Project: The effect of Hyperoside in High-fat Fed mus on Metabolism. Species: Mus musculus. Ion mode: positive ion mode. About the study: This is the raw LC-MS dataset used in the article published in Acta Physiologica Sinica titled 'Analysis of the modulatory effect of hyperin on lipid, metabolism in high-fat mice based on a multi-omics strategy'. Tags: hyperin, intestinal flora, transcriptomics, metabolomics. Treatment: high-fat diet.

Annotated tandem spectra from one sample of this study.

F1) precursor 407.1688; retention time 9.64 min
m/z 389.2318 | 6 / 371.2184 | 8 / 353.2473 | 8 / 353.2099 | 12 / 335.1989 | 7 / 325.2159 | 5 / 307.2056 | 5 / 235.0960 | 29 C13H15O4+ / 217.0858 | 8 C13H13O3+ / 209.0806 | 26 C11H13O4+ / 205.0852 | 5 C12H13O3+ / 193.0858 | 74 C11H13O3+ / 191.0702 | 9 C11H11O3+ / 175.0751 | 100 C11H11O2+ / 167.0701 | 35 C9H11O3+ / 161.0595 | 7 C10H9O2+ / 159.1166 | 4 C12H15+ / 133.1012 | 3 / 133.0648 | 3 / 105.0702 | 4 C8H9+ / 95.0859 | 3 / 81.0704 | 3.
-> Likely formula C21H26O8 ([M+H]+, ion C21H27O8+).

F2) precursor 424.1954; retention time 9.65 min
m/z 387.2535 | 2 / 380.2366 | 2 / 371.1487 | 10 C21H23O6+ loss of 2 H2O + NH3 / 370.2436 | 2 / 369.2415 | 3 / 353.1387 | 10 C21H21O5+ loss of H9NO3 / 352.2339 | 3 / 351.2306 | 3 / 339.1231 | 3 / 329.1368 | 3 / 321.1614 | 3 / 235.0961 | 84 C13H15O4+ / 217.0855 | 14 C13H13O3+ / 209.0805 | 25 C11H13O4+ / 205.0860 | 5 C12H13O3+ / 193.0858 | 100 C11H13O3+ / 191.0700 | 8 C11H11O3+ / 189.0910 | 2 / 175.0752 | 82 C11H11O2+ / 167.0700 | 35 C9H11O3+ / 161.0596 | 3 / 95.0858 | 3.
-> Likely formula C21H26O8 ([M+NH4]+, ion C21H30NO8+).

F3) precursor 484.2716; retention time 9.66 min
m/z 466.2589 | 5 / 448.2508 | 12 C25H38NO4S+ loss of 2 H2O / 341.2470 | 20 C23H33O2+ / 323.2364 | 49 C23H31O+ / 305.2261 | 17 C23H29+ / 299.2361 | 9 / 295.2416 | 9 C22H31+ / 281.2277 | 20 / 281.1925 | 4 / 279.2096 | 7 / 263.1790 | 13 / 213.1275 | 5 C15H17O+ / 199.1480 | 10 C15H19+ / 185.1324 | 7 C14H17+ / 175.1483 | 4 C13H19+ / 173.1327 | 5 C13H17+ / 161.1322 | 12 C12H17+ / 159.1165 | 13 C12H15+ / 147.1169 | 7 C11H15+ / 126.0220 | 100 C2H8NO3S+ / 121.1013 | 5 C9H13+ / 109.1013 | 5.
-> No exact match. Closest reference: taurohyocholic acid, CC(CCC(=O)NCCS(=O)(=O)O)C1CCC2C3C(O)C(O)C4CC(O)CCC4(C)C3CCC12C ([M+H-H2O]+ 498.2884), shifted by -14.0157 (-CH2). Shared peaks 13, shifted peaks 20. Ion formula C25H42NO6S+. Treat the relationship as a lead only.

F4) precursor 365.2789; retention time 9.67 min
m/z 220.1773 | 3 / 219.1740 | 100 C15H23O+ / 147.1126 | 30 C6H15N2O2+ / 130.0862 | 14 C6H12NO2+ / 84.0812 | 3.
-> Likely formula C21H36N2O3 ([M+H]+, ion C21H37N2O3+). Likely class: Carboxylic acids and derivatives.
Candidates for C21H36N2O3 [M+H]+, with the chance of each: CC(C)(C)c1cc(CNCCCCC(N)C(=O)O)cc(C(C)(C)C)c1O (in silico), p=20% | none of these, p=80%

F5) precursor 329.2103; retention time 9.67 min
m/z 329.2121 | 100 C21H29O3+ precursor / 311.2005 | 71 C21H27O2+ loss of H2O / 293.1897 | 15 C21H25O+ loss of 2 H2O / 283.2058 | 19 C20H27O+ loss of CH2O2 / 265.1948 | 29 C20H25+ loss of CH2O2 + H2O / 253.1947 | 17 C19H25+ loss of C2H4O3 / 173.1315 | 20 C13H17+ / 161.1321 | 22 C12H17+ / 159.1169 | 34 C12H15+ / 147.1166 | 33 C11H15+ / 145.1010 | 30 C11H13+ / 137.0595 | 23 C8H9O2+ / 135.1167 | 15 C10H15+ / 133.1009 | 17 C10H13+ / 121.1012 | 23 C9H13+ / 119.0856 | 16 C9H11+ / 109.1013 | 18 C8H13+ / 107.0857 | 19 C8H11+ / 105.0702 | 20 C8H9+ / 95.0857 | 24 C7H11+ / 93.0702 | 15 C7H9+ / 81.0702 | 23 C6H9+.
-> Ion formula C21H29O3+; adduct and structure open.

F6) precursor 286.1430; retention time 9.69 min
m/z 286.1435 | 6 C17H20NO3+ precursor / 138.0911 | 36 C8H12NO+ / 122.0678 | 1 / 121.0648 | 100 C8H9O+ / 107.0493 | 20 C7H7O+ / 70.0657 | 2.
-> Ion formula C17H20NO3+; adduct and structure open. Likely class: Phenols.

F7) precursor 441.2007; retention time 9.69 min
m/z 441.1998 | 5 C24H29N2O6+ precursor / 353.1008 | 4 / 328.1254 | 3 / 327.1219 | 100 C19H19O5+ / 325.1064 | 4 / 309.1117 | 21 C19H17O4+ / 295.0961 | 10 C18H15O4+ / 285.1116 | 75 C17H17O4+ / 277.0854 | 8 C18H13O3+ / 269.1898 | 2 / 267.1010 | 5 C17H15O3+ / 253.0854 | 12 C16H13O3+ / 221.0589 | 3 / 205.0855 | 3 / 203.0701 | 13 C12H11O3+ / 191.0699 | 3 / 161.0589 | 3 / 137.0595 | 14 C8H9O2+ / 115.0867 | 56 C5H11N2O+ / 98.0603 | 21 C5H8NO+ / 72.0813 | 16 C4H10N+ / 70.0655 | 2.
-> Likely formula C24H28N2O6 ([M+H]+, ion C24H29N2O6+).

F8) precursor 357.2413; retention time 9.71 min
m/z 357.2418 | 32 C23H33O3+ precursor / 339.2310 | 100 C23H31O2+ loss of H2O / 321.2204 | 31 C23H29O+ loss of 2 H2O / 279.2103 | 23 C21H27+ loss of C2H6O3 / 270.1976 | 12 C19H26O+• / 255.2107 | 9 C19H27+ / 252.1866 | 26 C19H24+• / 211.1479 | 24 C16H19+ / 197.1324 | 14 C15H17+ / 185.1323 | 9 C14H17+ / 183.1167 | 8 C14H15+ / 171.1163 | 9 C13H15+ / 161.1326 | 8 C12H17+ / 159.1167 | 18 C12H15+ / 157.1010 | 21 C12H13+ / 147.1165 | 13 C11H15+ / 145.1008 | 13 C11H13+ / 135.1166 | 9 C10H15+ / 107.0856 | 9 C8H11+ / 103.0391 | 14 C4H7O3+ / 95.0860 | 11 C7H11+ / 81.0703 | 32 C6H9+.
-> Ion formula C23H33O3+; adduct and structure open. Likely class: Steroids and steroid derivatives.

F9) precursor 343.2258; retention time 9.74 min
m/z 343.2259 | 35 C22H31O3+ precursor / 325.2155 | 100 C22H29O2+ loss of H2O / 307.2052 | 35 C22H27O+ loss of 2 H2O / 297.2205 | 27 / 279.2101 | 24 / 255.2100 | 14 C19H27+ loss of C3H4O3 / 254.2022 | 17 C19H26+• / 253.1944 | 8 / 251.1793 | 11 / 199.1477 | 7 C15H19+ / 185.1325 | 6 C14H17+ / 173.1323 | 13 C13H17+ / 161.1321 | 10 C12H17+ / 159.1166 | 19 C12H15+ / 147.1166 | 12 C11H15+ / 145.1010 | 8 C11H13+ / 135.1167 | 6 C10H15+ / 133.1009 | 7 C10H13+ / 121.0995 | 7 / 107.0840 | 6 / 95.0842 | 7 / 81.0689 | 6.
-> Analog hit: 3a,4b,7a-trihydroxy-5b-cholanoic acid | CC(CCC(=O)O)C1CCC2C3C(O)CC4C(O)C(O)CCC4(C)C3CCC12C | [M+H-2H2O]+ | delta -30.0470 | -C2H6. 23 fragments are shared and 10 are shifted. Ion formula C22H31O3+. Treat the relationship as a lead only.

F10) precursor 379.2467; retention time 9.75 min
m/z 361.2378 | 27 C22H33O4+ loss of H2O / 343.2257 | 58 C22H31O3+ loss of 2 H2O / 325.2153 | 100 C22H29O2+ loss of 3 H2O / 315.2306 | 10 / 307.2048 | 22 C22H27O+ loss of H8O4 / 297.2206 | 34 C21H29O+ loss of CH6O4 / 279.2099 | 16 C21H27+ / 255.2100 | 19 / 254.2025 | 8 / 251.1795 | 8 / 191.1063 | 25 / 177.0908 | 8 / 173.1322 | 10 C13H17+ / 161.1318 | 6 C12H17+ / 159.1165 | 23 C12H15+ / 157.1007 | 8 C12H13+ / 147.1163 | 9 C11H15+ / 145.1008 | 9 C11H13+ / 133.1012 | 9 C10H13+ / 105.0701 | 6 C8H9+ / 95.0859 | 6 C7H11+ / 81.0703 | 7 C6H9+.
-> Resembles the [M+H]+ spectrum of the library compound (CC(CCC(=O)O)C1CCC2C3C(=O)C(O)C4CC(O)CCC4(C)C3CCC12C, m/z 407.2792); the precursor differs by -C2H4. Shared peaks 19, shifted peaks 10. Ion C22H35O5+, neutral C22H34O5. The scaffold is a hypothesis.

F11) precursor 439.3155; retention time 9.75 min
m/z 421.3047 | 54 / 403.2948 | 46 C24H39N2O3+ loss of 2 H2O / 385.2837 | 36 / 273.1840 | 15 / 255.1738 | 60 / 245.1889 | 14 / 237.1611 | 15 / 227.1789 | 28 C17H23+ / 157.0969 | 71 C7H13N2O2+ / 149.1323 | 16 C11H17+ / 147.1166 | 16 C11H15+ / 145.1009 | 14 C11H13+ / 133.1010 | 15 C10H13+ / 131.1178 | 100 C6H15N2O+ / 121.1011 | 25 C9H13+ / 115.0867 | 31 C5H11N2O+ / 114.0915 | 72 C6H12NO+ / 109.1014 | 14 C8H13+ / 107.0857 | 17 C8H11+ / 95.0859 | 22 C7H11+ / 81.0703 | 16 C6H9+ / 72.0814 | 14 C4H10N+.
-> Likely formula C24H42N2O5 ([M+H]+, ion C24H43N2O5+).

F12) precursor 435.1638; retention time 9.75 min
m/z 417.1536 | 31 C22H25O8+ loss of H2O / 387.1421 | 5 / 367.1165 | 5 C21H19O6+ loss of CH8O3 / 355.1164 | 7 / 339.1227 | 4 / 263.0915 | 6 C14H15O5+ / 245.0794 | 4 / 235.0958 | 4 / 233.0804 | 71 C13H13O4+ / 221.0803 | 16 C12H13O4+ / 219.1001 | 3 / 219.0652 | 5 C12H11O4+ / 205.0854 | 9 C12H13O3+ / 203.0698 | 4 C12H11O3+ / 201.0545 | 7 C12H9O3+ / 191.1063 | 3 / 189.0545 | 6 C11H9O3+ / 187.0751 | 11 C12H11O2+ / 181.0493 | 89 C9H9O4+ / 173.0597 | 5 C11H9O2+ / 167.0700 | 100 C9H11O3+ / 107.0494 | 9 C7H7O+.
-> Likely formula C22H26O9 ([M+H]+, ion C22H27O9+). Likely class: Furanoid lignans.
Candidates for C22H26O9 [M+H]+, with the chance of each: Ciwujiatone, COc1cc(C(=O)C2COC(c3cc(OC)c(O)c(OC)c3)C2CO)cc(OC)c1O, p=45% | COc1cc(C2OCC3C2COC3(O)c2cc(OC)c(O)c(OC)c2)cc(OC)c1O (in silico), p=3% | none of these, p=52%

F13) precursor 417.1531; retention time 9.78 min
m/z 417.1533 | 8 C22H25O8+ precursor / 399.3239 | 3 / 399.2137 | 2 / 387.1430 | 9 C21H23O7+ loss of CH2O / 381.3112 | 3 / 357.2394 | 3 / 340.2350 | 7 / 339.2308 | 7 / 322.2243 | 3 / 321.2210 | 4 / 271.2055 | 3 / 253.1939 | 2 / 235.0959 | 6 C13H15O4+ / 233.0803 | 17 C13H13O4+ / 205.0854 | 6 C12H13O3+ / 181.0492 | 30 C9H9O4+ / 173.0595 | 22 C11H9O2+ / 167.0700 | 100 C9H11O3+ / 147.1164 | 3 / 87.0445 | 4 / 72.0813 | 4 / 70.0657 | 2.
-> Ion formula C22H25O8+; adduct and structure open.
Candidates for C22H26O9 [M+H-H2O]+, with the chance of each: Ciwujiatone, COc1cc(C(=O)C2COC(c3cc(OC)c(O)c(OC)c3)C2CO)cc(OC)c1O, p=34% | none of these, p=66%

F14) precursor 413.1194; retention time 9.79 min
m/z 413.1200 | 62 C20H22NaO8+ precursor / 395.1106 | 3 / 383.1093 | 36 C19H20NaO7+ loss of CH2O / 267.1698 | 44 / 250.1432 | 18 / 250.0451 | 2 / 237.1592 | 12 / 236.0659 | 3 / 220.1329 | 3 / 219.0613 | 4 / 218.0546 | 100 C10H11NaO4+• / 203.0308 | 2 / 201.0520 | 10 C10H10NaO3+ / 187.0361 | 8 C9H8NaO3+ / 177.0544 | 47 C10H9O3+ / 159.0413 | 4 / 147.0438 | 66 C9H7O2+ / 145.0279 | 4 / 137.0596 | 2 / 115.0866 | 3 / 72.0814 | 6 / 70.0655 | 2.
-> Ion formula C20H22NaO8+; adduct and structure open.

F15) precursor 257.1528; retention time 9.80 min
m/z 257.1532 | 35 C17H21O2+ precursor / 239.1430 | 12 C17H19O+ loss of H2O / 225.1140 | 4 / 221.1318 | 3 / 216.1086 | 7 / 212.1236 | 2 / 211.1482 | 3 / 203.1189 | 2 / 198.1355 | 4 / 197.1323 | 100 C15H17+ loss of C2H4O2 / 195.1165 | 5 C15H15+ loss of C2H6O2 / 171.1159 | 3 / 170.1087 | 39 C13H14+• / 169.1009 | 6 C13H13+ loss of C4H8O2 / 155.0850 | 2 / 143.0853 | 7 C11H11+ / 129.0698 | 7 C10H9+ / 99.0443 | 3 / 95.0857 | 2 / 85.0653 | 2 / 81.0705 | 2 / 69.0704 | 2.
-> Ion formula C17H21O2+; adduct and structure open.

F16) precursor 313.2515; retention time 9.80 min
m/z 313.2515 | 76 C22H33O+ precursor / 295.2414 | 100 C22H31+ loss of H2O / 257.1897 | 12 C18H25O+ loss of C4H8 / 253.1943 | 17 C19H25+ loss of C3H8O / 239.1790 | 14 C18H23+ loss of C4H10O / 213.1630 | 12 C16H21+ / 199.1477 | 12 C15H19+ / 187.1479 | 18 C14H19+ / 185.1321 | 15 C14H17+ / 161.1322 | 14 C12H17+ / 159.1164 | 16 C12H15+ / 149.1321 | 12 C11H17+ / 147.1165 | 23 C11H15+ / 145.1009 | 12 C11H13+ / 135.1166 | 27 C10H15+ / 133.1011 | 15 C10H13+ / 121.1012 | 22 C9H13+ / 109.1012 | 21 C8H13+ / 107.0856 | 18 C8H11+ / 95.0858 | 24 C7H11+ / 93.0702 | 13 C7H9+ / 81.0703 | 20 C6H9+.
-> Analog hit: Ergosterol | CC(C)C(C)C=CC(C)C1CCC2C3=CC=C4CC(O)CCC4(C)C3CCC21C | [M+H]+ | delta -84.0939 | -C6H12. 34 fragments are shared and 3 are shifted. Ion C22H33O+, neutral C22H32O. The formula is firmer than the structure.

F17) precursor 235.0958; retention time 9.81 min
m/z 235.0956 | 11 C13H15O4+ precursor / 217.1579 | 1 / 217.0854 | 1 / 194.1537 | 1 / 191.0703 | 1 / 189.0905 | 3 / 185.0593 | 2 / 179.1064 | 2 / 176.0782 | 2 / 175.1465 | 1 / 175.0751 | 100 C11H11O2+ loss of C2H4O2 / 157.0646 | 2 / 124.0391 | 1 / 104.0709 | 1 / 69.0705 | 2 / 57.0704 | 1.
-> Likely formula C13H14O4 ([M+H]+, ion C13H15O4+).

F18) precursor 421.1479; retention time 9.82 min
m/z 313.1071 | 7 C18H17O5+ / 226.0831 | 33 C11H14O5+• / 225.0751 | 20 C11H13O5+ / 209.0798 | 7 C11H13O4+ / 208.0727 | 100 C11H12O4+• / 207.0648 | 28 C11H11O4+ / 203.0699 | 16 C12H11O3+ / 197.0808 | 10 C10H13O4+ / 196.0727 | 8 / 195.0649 | 39 C10H11O4+ / 193.0493 | 29 C10H9O4+ / 189.0548 | 7 C11H9O3+ / 181.0492 | 88 C9H9O4+ / 180.0777 | 14 C10H12O3+• / 179.0698 | 12 C10H11O3+ / 167.0701 | 8 C9H11O3+ / 165.0544 | 30 C9H9O3+ / 161.0595 | 41 C10H9O2+ / 155.0701 | 12 C8H11O3+ / 153.0543 | 22 C8H9O3+ / 149.0595 | 42 C9H9O2+ / 137.0595 | 22 C8H9O2+.
-> Likely formula C21H24O9 ([M+H]+, ion C21H25O9+).

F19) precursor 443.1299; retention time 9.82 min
m/z 443.1302 | 63 C21H24NaO9+ precursor / 425.2090 | 2 / 425.1214 | 4 C21H22NaO8+ loss of H2O / 413.1198 | 37 C20H22NaO8+ loss of CH2O / 270.1942 | 1 / 267.1696 | 5 / 250.1442 | 1 / 248.0648 | 10 C11H13NaO5+• / 247.0565 | 1 / 236.0634 | 1 / 235.0578 | 3 / 231.0620 | 15 C11H12NaO4+ / 219.0619 | 7 C10H12NaO4+ / 218.0546 | 100 C10H11NaO4+• / 217.0470 | 18 C10H10NaO4+ / 203.0308 | 3 / 185.1646 | 2 / 177.0544 | 13 C10H9O3+ / 159.0415 | 6 C8H8NaO2+ / 86.0967 | 3 / 72.0813 | 7 / 70.0659 | 4.
-> Likely formula C21H24O9 ([M+Na]+, ion C21H24NaO9+).

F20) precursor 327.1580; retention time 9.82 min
m/z 309.2218 | 3 / 295.1324 | 8 C19H19O3+ loss of CH4O / 291.1924 | 4 / 273.1846 | 4 / 263.1062 | 6 C18H15O2+ loss of C2H8O2 / 240.1866 | 7 / 235.1108 | 4 / 175.0751 | 4 C11H11O2+ / 163.0751 | 87 C10H11O2+ / 159.1166 | 3 / 151.0752 | 16 C9H11O2+ / 147.1167 | 4 / 145.0646 | 7 C10H9O+ / 137.0595 | 100 C8H9O2+ / 135.0803 | 7 C9H11O+ / 133.0647 | 42 C9H9O+ / 131.0491 | 13 C9H7O+ / 123.0804 | 4 C8H11O+ / 121.0648 | 8 C8H9O+ / 105.0700 | 4 / 103.0542 | 4 / 81.0704 | 4.
-> Ion formula C20H23O4+; adduct and structure open.
Candidates, with the chance of each: Secoisolariciresinol, COc1cc(CC(CO)C(CO)Cc2ccc(O)c(OC)c2)ccc1O as [M+H-2H2O]+, p=30% | COc1ccc2c(c1)CC(C1COc3ccc(OC)cc3C1)CO2 as [M+H]+, p=3% | none of these, p=67%

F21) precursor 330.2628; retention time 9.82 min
m/z 277.2155 | 21 C18H29O2+ loss of 2 H2O + NH3 / 212.1637 | 10 C12H22NO2+ / 189.1119 | 77 C9H17O4+ / 179.1428 | 11 C12H19O+ / 161.1323 | 21 C12H17+ / 149.1327 | 9 C11H17+ / 147.1167 | 13 C11H15+ / 135.1165 | 18 C10H15+ / 133.1008 | 13 C10H13+ / 125.0960 | 100 C8H13O+ / 121.1009 | 14 C9H13+ / 109.1011 | 11 C8H13+ / 107.0856 | 27 C8H11+ / 99.0807 | 93 C6H11O+ / 97.1015 | 56 C7H13+ / 95.0858 | 27 C7H11+ / 93.0703 | 17 C7H9+ / 83.0859 | 22 C6H11+ / 81.0704 | 18 C6H9+ / 71.0861 | 62 C5H11+ / 67.0549 | 15 C5H7+ / 55.0549 | 11 C4H7+.
-> Likely formula C18H32O4 ([M+NH4]+, ion C18H36NO4+). Likely class: Fatty Acyls.

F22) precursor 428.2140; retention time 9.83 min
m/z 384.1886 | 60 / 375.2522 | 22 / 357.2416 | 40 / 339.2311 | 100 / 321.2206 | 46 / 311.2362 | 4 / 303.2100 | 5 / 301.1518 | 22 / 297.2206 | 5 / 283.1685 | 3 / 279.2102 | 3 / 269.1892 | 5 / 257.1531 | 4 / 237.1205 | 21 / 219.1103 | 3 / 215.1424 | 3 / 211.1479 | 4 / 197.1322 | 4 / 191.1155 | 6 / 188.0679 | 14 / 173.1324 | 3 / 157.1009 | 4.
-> No confident match or formula.

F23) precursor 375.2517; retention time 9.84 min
m/z 357.2418 | 30 C23H33O3+ loss of H2O / 339.2312 | 99 C23H31O2+ loss of 2 H2O / 321.2206 | 100 C23H29O+ loss of 3 H2O / 303.2102 | 16 C23H27+ loss of H8O4 / 297.2206 | 16 C21H29O+ loss of C2H6O3 / 279.2104 | 14 C21H27+ loss of C2H8O4 / 270.1970 | 17 C19H26O+• / 269.1892 | 14 C19H25O+ / 265.1588 | 12 / 252.1870 | 21 C19H24+• / 247.1691 | 15 C16H23O2+ / 239.1427 | 11 / 233.1530 | 11 C15H21O2+ / 229.1580 | 17 C16H21O+ / 215.1427 | 18 C15H19O+ / 211.1476 | 26 C16H19+ / 197.1323 | 17 C15H17+ / 173.1324 | 18 C13H17+ / 161.0958 | 12 C11H13O+ / 123.0803 | 16 C8H11O+ / 105.0701 | 10 C8H9+ / 95.0858 | 26 C7H11+.
-> Ion formula C23H35O4+; adduct and structure open. Likely class: Steroids and steroid derivatives. Possibly an in-source product of F22.

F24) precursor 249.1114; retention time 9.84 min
m/z 249.1117 | 100 C14H17O4+ precursor / 234.0878 | 1 / 231.1012 | 9 C14H15O3+ loss of H2O / 221.1168 | 4 C13H17O3+ loss of CO / 221.0814 | 1 C12H13O4+ loss of C2H4 / 219.1009 | 2 C13H15O3+ loss of CH2O / 217.0858 | 1 C13H13O3+ loss of CH4O / 216.0785 | 2 C13H12O3+• / 204.0777 | 9 C12H12O3+• / 199.0750 | 3 C13H11O2+ loss of CH6O2 / 189.0909 | 12 C12H13O2+ loss of C2H4O2 / 187.0752 | 23 C12H11O2+ loss of C2H6O2 / 173.0594 | 3 C11H9O2+ loss of C3H8O2 / 171.0798 | 4 C12H11O+ loss of C2H6O3 / 161.0958 | 6 C11H13O+ loss of C3H4O3 / 159.0802 | 18 C11H11O+ loss of C3H6O3 / 157.0647 | 4 C11H9O+ loss of C3H8O3 / 145.0646 | 2 C10H9O+ / 144.0567 | 1 / 143.0850 | 2 C11H11+ / 131.0855 | 6 C10H11+ / 129.0699 | 3 C10H9+.
-> Ion formula C14H17O4+; adduct and structure open.

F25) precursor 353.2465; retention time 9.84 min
m/z 353.2470 | 100 C24H33O2+ precursor / 335.2362 | 46 C24H31O+ loss of H2O / 317.2257 | 10 C24H29+ loss of 2 H2O / 297.1843 | 20 C20H25O2+ loss of C4H8 / 285.1842 | 16 C19H25O2+ loss of C5H8 / 271.1689 | 44 C18H23O2+ loss of C6H10 / 253.1944 | 9 C19H25+ / 253.1583 | 56 C18H21O+ / 252.1864 | 19 C19H24+• / 211.1478 | 87 C16H19+ / 209.1323 | 14 C16H17+ / 197.1318 | 9 C15H17+ / 171.1166 | 8 C13H15+ / 159.1165 | 9 C12H15+ / 157.1011 | 12 C12H13+ / 145.1010 | 7 C11H13+ / 143.0851 | 9 C11H11+ / 137.0596 | 17 C8H9O2+ / 129.0698 | 22 C10H9+ / 95.0859 | 11 C7H11+ / 83.0859 | 9 C6H11+ / 81.0704 | 8 C6H9+.
-> Ion formula C24H33O2+; adduct and structure open. Likely class: Steroids and steroid derivatives. Possibly formed in the source.
